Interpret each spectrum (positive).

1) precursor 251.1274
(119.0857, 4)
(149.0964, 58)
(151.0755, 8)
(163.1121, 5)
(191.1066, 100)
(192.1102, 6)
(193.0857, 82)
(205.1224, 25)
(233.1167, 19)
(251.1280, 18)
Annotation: C14H19O4+; most likely C14H18O4 as [M+H]+. No structure assigned. (p = 0.95). It comes off at 3.2 min.
Assigned peaks: 149.0964 = C10H13O+; 151.0755 = C9H11O2+; 163.1121 = C11H15O+ (C3H4O3 lost); 191.1066 = C12H15O2+ (C2H4O2 lost); 193.0857 = C11H13O3+ (C3H6O lost); 205.1224 = C13H17O2+ (CH2O2 lost); 233.1167 = C14H17O3+ (H2O lost); 251.1280 = C14H19O4+ precursor

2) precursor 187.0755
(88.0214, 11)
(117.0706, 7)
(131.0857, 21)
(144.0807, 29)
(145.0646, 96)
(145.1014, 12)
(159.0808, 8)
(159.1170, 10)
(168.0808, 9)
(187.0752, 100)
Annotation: Composition C12H11O2+; not identified further. (p = 0.99). It comes off at 3.3 min.
Assigned peaks: 117.0706 = C9H9+ (C3H2O2 lost); 131.0857 = C10H11+ (C2O2 lost); 145.0646 = C10H9O+ (C2H2O lost); 159.0808 = C11H11O+ (CO lost); 187.0752 = C12H11O2+ precursor

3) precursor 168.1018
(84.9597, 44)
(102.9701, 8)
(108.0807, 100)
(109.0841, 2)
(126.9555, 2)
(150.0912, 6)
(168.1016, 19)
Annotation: C9H14NO2+; most likely C9H13NO2 as [M+H]+. No structure assigned. (p = 0.99). It comes off at 3.4 min.
Assigned peaks: 108.0807 = C7H10N+ (C2H4O2 lost); 150.0912 = C9H12NO+ (H2O lost); 168.1016 = C9H14NO2+ precursor

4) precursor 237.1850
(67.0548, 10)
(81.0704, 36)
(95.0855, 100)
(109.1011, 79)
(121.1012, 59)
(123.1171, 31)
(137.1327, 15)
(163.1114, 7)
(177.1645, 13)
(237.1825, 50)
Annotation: Composition C15H25O2+; not identified further. (p = 1.00). It comes off at 3.5 min.
Assigned peaks: 67.0548 = C5H7+; 81.0704 = C6H9+; 95.0855 = C7H11+; 109.1011 = C8H13+; 121.1012 = C9H13+; 123.1171 = C9H15+; 137.1327 = C10H17+; 163.1114 = C11H15O+ (C4H10O lost); 177.1645 = C13H21+ (C2H4O2 lost); 237.1825 = C15H25O2+ precursor

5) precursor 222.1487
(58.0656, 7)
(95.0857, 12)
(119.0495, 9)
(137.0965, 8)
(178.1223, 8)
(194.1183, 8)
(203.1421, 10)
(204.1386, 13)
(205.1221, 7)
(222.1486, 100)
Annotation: Composition C13H20NO2+; not identified further. (p = 0.95). It comes off at 3.6 min.
Assigned peaks: 58.0656 = C3H8N+; 95.0857 = C7H11+; 119.0495 = C8H7O+; 137.0965 = C9H13O+ (C4H7NO lost); 178.1223 = C11H16NO+ (C2H4O lost); 194.1183 = C11H16NO2+ (C2H4 lost); 204.1386 = C13H18NO+ (H2O lost); 205.1221 = C13H17O2+ (NH3 lost); 222.1486 = C13H20NO2+ precursor

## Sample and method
Organism or sample type: Rattus norvegicus
Instrument: Q Exactive
Sample metadata: method: C18 reverse phase, positive mode, Q Exactive; setting: site MI; extract: 50% MeOH; material: cecum
Dataset: CMI - SEED - Cecum Metabolomics
Tags: rat, cecum, SEED, CMI
